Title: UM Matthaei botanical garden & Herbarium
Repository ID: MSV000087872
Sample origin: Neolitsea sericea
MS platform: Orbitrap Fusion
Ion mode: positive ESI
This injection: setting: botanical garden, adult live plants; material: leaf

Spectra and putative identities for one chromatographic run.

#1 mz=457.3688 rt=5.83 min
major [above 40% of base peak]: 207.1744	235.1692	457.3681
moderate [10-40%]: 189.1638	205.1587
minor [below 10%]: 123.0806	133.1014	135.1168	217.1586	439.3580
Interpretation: The ion is C30H49O3+.
Assigned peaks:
457.3681 C30H49O3+ (precursor)
439.3580 C30H47O2+ (H2O lost)
235.1692 C15H23O2+
217.1586 C15H21O+
207.1744 C14H23O+
205.1587 C14H21O+
189.1638 C14H21+
123.0806 C8H11O+

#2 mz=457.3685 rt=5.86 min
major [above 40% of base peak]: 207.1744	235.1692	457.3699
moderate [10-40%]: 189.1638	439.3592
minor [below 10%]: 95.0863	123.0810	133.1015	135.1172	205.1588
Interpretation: The ion is C30H49O3+.
Assigned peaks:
457.3699 C30H49O3+ (precursor)
235.1692 C15H23O2+
207.1744 C14H23O+
205.1588 C14H21O+
189.1638 C14H21+
133.1015 C10H13+
123.0810 C8H11O+

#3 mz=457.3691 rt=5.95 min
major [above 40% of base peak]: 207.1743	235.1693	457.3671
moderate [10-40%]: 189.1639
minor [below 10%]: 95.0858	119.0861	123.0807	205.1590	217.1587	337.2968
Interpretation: Likely formula C30H48O3 ([M+H]+, ion C30H49O3+).
Ranked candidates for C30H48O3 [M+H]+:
Glycyrrhetol, CC1(CO)CCC2(C)CCC3(C)C(=CC(=O)C4C5(C)CCC(O)C(C)(C)C5CCC43C)C2C1, p=6%
Oleanolic acid, CC1(C)CCC2(C(=O)O)CCC3(C)C(=CCC4C5(C)CCC(O)C(C)(C)C5CCC43C)C2C1, p=4%
16-Deoxysaikogenin F, CC1(C)CCC23CCC4(C)C5(C)CCC6C(C)(CO)C(O)CCC6(C)C5C=CC4(OC2)C3C1, p=3%
none of these, p=87%
Assigned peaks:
457.3671 C30H49O3+ (precursor)
235.1693 C15H23O2+
217.1587 C15H21O+
207.1743 C14H23O+
205.1590 C14H21O+
189.1639 C14H21+
123.0807 C8H11O+
119.0861 C9H11+
95.0858 C7H11+

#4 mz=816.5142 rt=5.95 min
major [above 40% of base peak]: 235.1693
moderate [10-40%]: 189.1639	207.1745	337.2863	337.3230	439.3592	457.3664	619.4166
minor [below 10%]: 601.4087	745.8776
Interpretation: Not annotated.

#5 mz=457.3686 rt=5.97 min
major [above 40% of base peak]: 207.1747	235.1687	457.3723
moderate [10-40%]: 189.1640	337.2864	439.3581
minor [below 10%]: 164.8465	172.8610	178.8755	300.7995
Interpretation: No confident match or formula.

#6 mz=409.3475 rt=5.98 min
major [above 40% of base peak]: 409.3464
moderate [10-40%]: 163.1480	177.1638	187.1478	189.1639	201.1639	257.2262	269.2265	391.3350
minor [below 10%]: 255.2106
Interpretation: The ion is C29H45O+.
Assigned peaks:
409.3464 C29H45O+ (precursor)
269.2265 C20H29+
257.2262 C19H29+
255.2106 C19H27+
201.1639 C15H21+
189.1639 C14H21+
187.1478 C14H19+
177.1638 C13H21+
163.1480 C12H19+

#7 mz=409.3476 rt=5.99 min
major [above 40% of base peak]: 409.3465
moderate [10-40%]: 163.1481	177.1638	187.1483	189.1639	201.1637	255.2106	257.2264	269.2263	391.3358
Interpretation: The ion is C29H45O+.
Assigned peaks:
409.3465 C29H45O+ (precursor)
391.3358 C29H43+ (H2O lost)
269.2263 C20H29+
257.2264 C19H29+
255.2106 C19H27+
201.1637 C15H21+
189.1639 C14H21+
187.1483 C14H19+
177.1638 C13H21+
163.1481 C12H19+

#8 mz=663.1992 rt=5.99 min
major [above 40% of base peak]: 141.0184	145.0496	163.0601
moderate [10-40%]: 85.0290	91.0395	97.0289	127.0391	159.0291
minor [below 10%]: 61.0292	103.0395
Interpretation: The ion is C24H39O21+. Class: Organooxygen compounds.
Assigned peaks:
163.0601 C6H11O5+
159.0291 C6H7O5+
145.0496 C6H9O4+
141.0184 C6H5O4+
127.0391 C6H7O3+
103.0395 C4H7O3+
97.0289 C5H5O2+
91.0395 C3H7O3+
85.0290 C4H5O2+
61.0292 C2H5O2+

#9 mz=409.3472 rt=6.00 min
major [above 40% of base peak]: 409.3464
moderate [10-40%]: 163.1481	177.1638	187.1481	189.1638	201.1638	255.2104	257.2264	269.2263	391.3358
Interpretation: The ion is C29H45O+.
Assigned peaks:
409.3464 C29H45O+ (precursor)
391.3358 C29H43+ (H2O lost)
269.2263 C20H29+
257.2264 C19H29+
255.2104 C19H27+
201.1638 C15H21+
189.1638 C14H21+
187.1481 C14H19+
177.1638 C13H21+
163.1481 C12H19+

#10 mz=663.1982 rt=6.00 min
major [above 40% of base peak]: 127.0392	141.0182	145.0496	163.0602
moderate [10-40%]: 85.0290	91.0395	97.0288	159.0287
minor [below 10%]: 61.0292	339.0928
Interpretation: The ion is C24H39O21+.
Assigned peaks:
339.0928 C12H19O11+
163.0602 C6H11O5+
159.0287 C6H7O5+
145.0496 C6H9O4+
141.0182 C6H5O4+
127.0392 C6H7O3+
97.0288 C5H5O2+
91.0395 C3H7O3+
85.0290 C4H5O2+
61.0292 C2H5O2+

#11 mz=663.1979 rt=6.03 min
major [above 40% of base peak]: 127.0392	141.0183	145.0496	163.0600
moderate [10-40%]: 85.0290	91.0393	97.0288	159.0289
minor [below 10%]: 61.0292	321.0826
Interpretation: The ion is C24H39O21+.
Assigned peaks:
321.0826 C12H17O10+
163.0600 C6H11O5+
159.0289 C6H7O5+
145.0496 C6H9O4+
141.0183 C6H5O4+
127.0392 C6H7O3+
97.0288 C5H5O2+
91.0393 C3H7O3+
85.0290 C4H5O2+
61.0292 C2H5O2+

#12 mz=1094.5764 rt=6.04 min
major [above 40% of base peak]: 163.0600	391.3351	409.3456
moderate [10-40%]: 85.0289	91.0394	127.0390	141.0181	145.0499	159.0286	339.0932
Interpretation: Likely formula C52H84O23 ([M+NH4]+, ion C52H88NO23+). Class: Prenol lipids.
Assigned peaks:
409.3456 C29H45O+
391.3351 C29H43+
339.0932 C12H19O11+
163.0600 C6H11O5+
159.0286 C6H7O5+
145.0499 C6H9O4+
141.0181 C6H5O4+
127.0390 C6H7O3+
91.0394 C3H7O3+
85.0289 C4H5O2+

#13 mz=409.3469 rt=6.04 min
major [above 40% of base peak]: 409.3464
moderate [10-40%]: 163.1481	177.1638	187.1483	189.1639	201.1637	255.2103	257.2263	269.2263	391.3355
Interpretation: The ion is C29H45O+.
Assigned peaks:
409.3464 C29H45O+ (precursor)
391.3355 C29H43+ (H2O lost)
269.2263 C20H29+
257.2263 C19H29+
255.2103 C19H27+
201.1637 C15H21+
189.1639 C14H21+
187.1483 C14H19+
177.1638 C13H21+
163.1481 C12H19+

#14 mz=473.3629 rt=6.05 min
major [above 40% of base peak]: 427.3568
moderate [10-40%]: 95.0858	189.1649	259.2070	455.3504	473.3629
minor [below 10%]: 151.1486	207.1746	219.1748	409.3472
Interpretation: C30H48O4, [M+H]+: Hederagenin or an isomer (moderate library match). CC1(C)CCC2(C(=O)O)CCC3(C)C(=CCC4C5(C)CCC(O)C(C)(CO)C5CCC43C)C2C1.
Assigned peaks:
473.3629 C30H49O4+ (precursor)
427.3568 C29H47O2+ (CH2O2 lost)
409.3472 C29H45O+ (CH2O2 + H2O lost)
219.1748 C15H23O+
207.1746 C14H23O+
95.0858 C7H11+

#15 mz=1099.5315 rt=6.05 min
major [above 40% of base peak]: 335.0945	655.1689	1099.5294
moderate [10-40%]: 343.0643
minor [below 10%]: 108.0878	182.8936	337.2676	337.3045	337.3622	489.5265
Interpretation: Likely formula C52H84O23 ([M+Na]+, ion C52H84NaO23+). Another ion of the same compound would help confirm this.
Assigned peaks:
1099.5294 C52H84NaO23+ (precursor)
655.1689 C23H36NaO20+
343.0643 C12H16NaO10+
335.0945 C11H20NaO10+

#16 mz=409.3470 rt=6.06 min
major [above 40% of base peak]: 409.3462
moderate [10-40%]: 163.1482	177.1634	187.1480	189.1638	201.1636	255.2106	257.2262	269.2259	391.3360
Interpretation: The ion is C29H45O+.
Assigned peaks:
409.3462 C29H45O+ (precursor)
391.3360 C29H43+ (H2O lost)
269.2259 C20H29+
257.2262 C19H29+
255.2106 C19H27+
201.1636 C15H21+
189.1638 C14H21+
187.1480 C14H19+
177.1634 C13H21+
163.1482 C12H19+

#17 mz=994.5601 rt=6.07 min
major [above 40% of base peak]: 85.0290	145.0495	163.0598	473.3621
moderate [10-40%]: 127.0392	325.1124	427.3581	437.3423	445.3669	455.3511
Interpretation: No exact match. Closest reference: Mogroside III-A1, CC(CCC(OC1OC(COC2OC(CO)C(O)C(O)C2O)C(O)C(O)C1OC1OC(CO)C(O)C(O)C1O)C(C)(C)O)C1CCC2(C)C3CC=C4C(CCC(O)C4(C)C)C3(C)C(O)CC12C ([M+NH4]+ 980.5789), shifted by +13.9793 (+O -H2). Ion C48H84NO20+, neutral C48H80O20. The formula is firmer than the structure.
Assigned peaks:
473.3621 C30H49O4+
455.3511 C30H47O3+
437.3423 C30H45O2+
325.1124 C12H21O10+
163.0598 C6H11O5+
145.0495 C6H9O4+
127.0392 C6H7O3+
85.0290 C4H5O2+

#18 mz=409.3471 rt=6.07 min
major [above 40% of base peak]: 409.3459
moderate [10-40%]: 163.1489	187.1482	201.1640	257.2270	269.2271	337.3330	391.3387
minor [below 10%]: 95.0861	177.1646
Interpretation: The ion is C29H45O+.
Assigned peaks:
409.3459 C29H45O+ (precursor)
269.2271 C20H29+
257.2270 C19H29+
201.1640 C15H21+
187.1482 C14H19+
177.1646 C13H21+
163.1489 C12H19+
95.0861 C7H11+

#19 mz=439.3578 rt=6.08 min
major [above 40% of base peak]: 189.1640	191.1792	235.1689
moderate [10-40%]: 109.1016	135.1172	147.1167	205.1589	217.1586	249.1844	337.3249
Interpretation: Not annotated.

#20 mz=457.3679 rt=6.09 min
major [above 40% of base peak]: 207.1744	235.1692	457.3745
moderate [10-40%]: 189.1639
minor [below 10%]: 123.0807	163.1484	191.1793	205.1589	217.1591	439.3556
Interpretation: Unassigned.

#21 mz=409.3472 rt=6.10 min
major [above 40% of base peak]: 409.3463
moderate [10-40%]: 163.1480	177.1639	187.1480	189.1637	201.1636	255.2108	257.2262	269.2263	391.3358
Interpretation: The ion is C29H45O+.
Assigned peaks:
409.3463 C29H45O+ (precursor)
391.3358 C29H43+ (H2O lost)
269.2263 C20H29+
257.2262 C19H29+
255.2108 C19H27+
201.1636 C15H21+
189.1637 C14H21+
187.1480 C14H19+
177.1639 C13H21+
163.1480 C12H19+

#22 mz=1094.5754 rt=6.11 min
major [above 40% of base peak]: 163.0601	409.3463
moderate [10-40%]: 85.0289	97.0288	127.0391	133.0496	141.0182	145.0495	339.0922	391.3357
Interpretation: Likely formula C52H84O23 ([M+NH4]+, ion C52H88NO23+).
Assigned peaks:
409.3463 C29H45O+
391.3357 C29H43+
339.0922 C12H19O11+
163.0601 C6H11O5+
145.0495 C6H9O4+
141.0182 C6H5O4+
133.0496 C5H9O4+
127.0391 C6H7O3+
97.0288 C5H5O2+
85.0289 C4H5O2+

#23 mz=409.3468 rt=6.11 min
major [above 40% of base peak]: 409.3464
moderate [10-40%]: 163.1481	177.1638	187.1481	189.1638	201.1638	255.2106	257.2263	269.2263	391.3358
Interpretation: The ion is C29H45O+.
Assigned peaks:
409.3464 C29H45O+ (precursor)
391.3358 C29H43+ (H2O lost)
269.2263 C20H29+
257.2263 C19H29+
255.2106 C19H27+
201.1638 C15H21+
189.1638 C14H21+
187.1481 C14H19+
177.1638 C13H21+
163.1481 C12H19+

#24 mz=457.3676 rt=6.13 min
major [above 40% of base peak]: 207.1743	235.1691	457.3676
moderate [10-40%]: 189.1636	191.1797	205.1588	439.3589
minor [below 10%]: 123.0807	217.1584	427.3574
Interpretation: The ion is C30H49O3+.
Assigned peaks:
457.3676 C30H49O3+ (precursor)
427.3574 C29H47O2+ (CH2O lost)
235.1691 C15H23O2+
217.1584 C15H21O+
207.1743 C14H23O+
205.1588 C14H21O+
191.1797 C14H23+
189.1636 C14H21+
123.0807 C8H11O+

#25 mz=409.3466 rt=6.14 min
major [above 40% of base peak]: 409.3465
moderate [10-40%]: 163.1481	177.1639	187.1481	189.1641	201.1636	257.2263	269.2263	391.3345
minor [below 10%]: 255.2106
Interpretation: The ion is C29H45O+. May be an in-source fragment.
Assigned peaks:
409.3465 C29H45O+ (precursor)
269.2263 C20H29+
257.2263 C19H29+
255.2106 C19H27+
201.1636 C15H21+
189.1641 C14H21+
187.1481 C14H19+
177.1639 C13H21+
163.1481 C12H19+

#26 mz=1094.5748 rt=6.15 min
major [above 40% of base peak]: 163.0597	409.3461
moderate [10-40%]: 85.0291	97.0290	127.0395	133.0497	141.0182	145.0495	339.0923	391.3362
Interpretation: Likely formula C52H84O23 ([M+NH4]+, ion C52H88NO23+).
Assigned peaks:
409.3461 C29H45O+
391.3362 C29H43+
339.0923 C12H19O11+
163.0597 C6H11O5+
145.0495 C6H9O4+
141.0182 C6H5O4+
133.0497 C5H9O4+
127.0395 C6H7O3+
97.0290 C5H5O2+
85.0291 C4H5O2+

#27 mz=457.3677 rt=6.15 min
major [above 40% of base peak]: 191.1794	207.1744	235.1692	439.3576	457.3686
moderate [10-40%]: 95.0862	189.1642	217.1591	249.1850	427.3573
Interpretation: Likely formula C30H48O3 ([M+H]+, ion C30H49O3+).
Ranked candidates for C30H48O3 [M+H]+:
Ursolic acid (Malol), CC1CC(C(=O)O)C2CCC3(C)C(=CCC4C5(C)CCC(O)C(C)(C)C5CCC43C)C2C1C, p=6%
Oleanolic Acid (Caryophyllin), CC1(C)CC(C(=O)O)C2CCC3(C)C(=CCC4C5(C)CCC(O)C(C)(C)C5CCC43C)C2C1, p=5%
CC(C)C1=C2C3CCC4C5(C)CCC(O)C(C)(C)C5CCC4(C)C3(C)CCC2(CO)CC1=O, p=4%
CC1(C)CCC23COC2(C1)C1CCC2C4(C)CCC(O)C(C)(C)C4CCC2(C)C1(C)CC3=O, p=3%
none of these, p=82%
Assigned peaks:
457.3686 C30H49O3+ (precursor)
439.3576 C30H47O2+ (H2O lost)
427.3573 C29H47O2+ (CH2O lost)
249.1850 C16H25O2+
235.1692 C15H23O2+
217.1591 C15H21O+
207.1744 C14H23O+
191.1794 C14H23+
189.1642 C14H21+
95.0862 C7H11+

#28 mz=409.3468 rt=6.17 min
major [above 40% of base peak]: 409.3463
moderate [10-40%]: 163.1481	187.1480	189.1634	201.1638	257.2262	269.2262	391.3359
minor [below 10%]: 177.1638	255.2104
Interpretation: The ion is C29H45O+. May be an in-source fragment.
Assigned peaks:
409.3463 C29H45O+ (precursor)
391.3359 C29H43+ (H2O lost)
269.2262 C20H29+
257.2262 C19H29+
255.2104 C19H27+
201.1638 C15H21+
189.1634 C14H21+
187.1480 C14H19+
177.1638 C13H21+
163.1481 C12H19+

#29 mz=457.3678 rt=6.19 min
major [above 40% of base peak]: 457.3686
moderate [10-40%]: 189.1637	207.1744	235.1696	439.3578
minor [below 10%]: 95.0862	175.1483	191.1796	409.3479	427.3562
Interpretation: The ion is C30H49O3+. Class: Prenol lipids.
Assigned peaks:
457.3686 C30H49O3+ (precursor)
439.3578 C30H47O2+ (H2O lost)
427.3562 C29H47O2+ (CH2O lost)
409.3479 C29H45O+ (CH4O2 lost)
235.1696 C15H23O2+
207.1744 C14H23O+
191.1796 C14H23+
189.1637 C14H21+
175.1483 C13H19+
95.0862 C7H11+

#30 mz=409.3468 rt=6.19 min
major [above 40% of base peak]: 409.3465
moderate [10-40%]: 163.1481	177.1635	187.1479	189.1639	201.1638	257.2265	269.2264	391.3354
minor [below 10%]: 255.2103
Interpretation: The ion is C29H45O+. May be an in-source fragment.
Assigned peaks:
409.3465 C29H45O+ (precursor)
391.3354 C29H43+ (H2O lost)
269.2264 C20H29+
257.2265 C19H29+
255.2103 C19H27+
201.1638 C15H21+
189.1639 C14H21+
187.1479 C14H19+
177.1635 C13H21+
163.1481 C12H19+

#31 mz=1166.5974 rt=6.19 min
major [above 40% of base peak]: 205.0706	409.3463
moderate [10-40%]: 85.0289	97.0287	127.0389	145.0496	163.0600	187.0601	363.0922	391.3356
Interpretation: Likely formula C55H88O25 ([M+NH4]+, ion C55H92NO25+).
Assigned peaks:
409.3463 C29H45O+
391.3356 C29H43+
363.0922 C14H19O11+
205.0706 C8H13O6+
187.0601 C8H11O5+
163.0600 C6H11O5+
145.0496 C6H9O4+
127.0389 C6H7O3+
97.0287 C5H5O2+
85.0289 C4H5O2+

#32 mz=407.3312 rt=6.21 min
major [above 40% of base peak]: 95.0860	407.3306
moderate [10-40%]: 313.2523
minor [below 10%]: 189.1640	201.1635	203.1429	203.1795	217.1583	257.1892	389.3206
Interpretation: The ion is C29H43O+. May be an in-source fragment.
Assigned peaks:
407.3306 C29H43O+ (precursor)
389.3206 C29H41+ (H2O lost)
313.2523 C22H33O+ (C7H10 lost)
217.1583 C15H21O+
203.1795 C15H23+
203.1429 C14H19O+
189.1640 C14H21+
95.0860 C7H11+

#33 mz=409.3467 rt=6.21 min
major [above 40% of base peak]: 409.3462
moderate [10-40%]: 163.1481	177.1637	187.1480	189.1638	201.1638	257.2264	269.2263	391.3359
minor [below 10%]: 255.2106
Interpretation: The ion is C29H45O+. May be an in-source fragment.
Assigned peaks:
409.3462 C29H45O+ (precursor)
391.3359 C29H43+ (H2O lost)
269.2263 C20H29+
257.2264 C19H29+
255.2106 C19H27+
201.1638 C15H21+
189.1638 C14H21+
187.1480 C14H19+
177.1637 C13H21+
163.1481 C12H19+

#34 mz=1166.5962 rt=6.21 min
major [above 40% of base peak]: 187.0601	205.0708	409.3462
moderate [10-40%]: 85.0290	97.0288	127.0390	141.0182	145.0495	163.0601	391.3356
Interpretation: Likely formula C55H88O25 ([M+NH4]+, ion C55H92NO25+).
Assigned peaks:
409.3462 C29H45O+
391.3356 C29H43+
205.0708 C8H13O6+
187.0601 C8H11O5+
163.0601 C6H11O5+
145.0495 C6H9O4+
141.0182 C6H5O4+
127.0390 C6H7O3+
97.0288 C5H5O2+
85.0290 C4H5O2+

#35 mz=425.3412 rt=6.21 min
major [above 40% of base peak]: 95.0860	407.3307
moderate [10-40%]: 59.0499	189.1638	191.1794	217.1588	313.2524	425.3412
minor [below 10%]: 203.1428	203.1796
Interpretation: The ion is C29H45O2+. May be an in-source fragment.
Assigned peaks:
425.3412 C29H45O2+ (precursor)
407.3307 C29H43O+ (H2O lost)
313.2524 C22H33O+
217.1588 C15H21O+
203.1796 C15H23+
203.1428 C14H19O+
191.1794 C14H23+
189.1638 C14H21+
95.0860 C7H11+
59.0499 C3H7O+

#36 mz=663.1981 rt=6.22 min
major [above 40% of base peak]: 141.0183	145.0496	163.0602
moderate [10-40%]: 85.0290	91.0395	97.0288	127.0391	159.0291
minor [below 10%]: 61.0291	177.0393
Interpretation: The ion is C24H39O21+.
Assigned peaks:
177.0393 C6H9O6+
163.0602 C6H11O5+
159.0291 C6H7O5+
145.0496 C6H9O4+
141.0183 C6H5O4+
127.0391 C6H7O3+
97.0288 C5H5O2+
91.0395 C3H7O3+
85.0290 C4H5O2+
61.0291 C2H5O2+

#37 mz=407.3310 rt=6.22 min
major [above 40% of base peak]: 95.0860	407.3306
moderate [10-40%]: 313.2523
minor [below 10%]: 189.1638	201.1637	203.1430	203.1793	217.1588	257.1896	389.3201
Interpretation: The ion is C29H43O+. May be an in-source fragment.
Assigned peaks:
407.3306 C29H43O+ (precursor)
389.3201 C29H41+ (H2O lost)
313.2523 C22H33O+ (C7H10 lost)
257.1896 C18H25O+
217.1588 C15H21O+
203.1793 C15H23+
203.1430 C14H19O+
201.1637 C15H21+
189.1638 C14H21+
95.0860 C7H11+

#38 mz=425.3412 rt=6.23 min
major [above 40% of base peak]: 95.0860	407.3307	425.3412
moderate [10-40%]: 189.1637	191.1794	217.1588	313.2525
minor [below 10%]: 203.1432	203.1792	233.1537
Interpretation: The ion is C29H45O2+. May be an in-source fragment.
Assigned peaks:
425.3412 C29H45O2+ (precursor)
407.3307 C29H43O+ (H2O lost)
313.2525 C22H33O+
233.1537 C15H21O2+
217.1588 C15H21O+
203.1792 C15H23+
203.1432 C14H19O+
191.1794 C14H23+
189.1637 C14H21+
95.0860 C7H11+
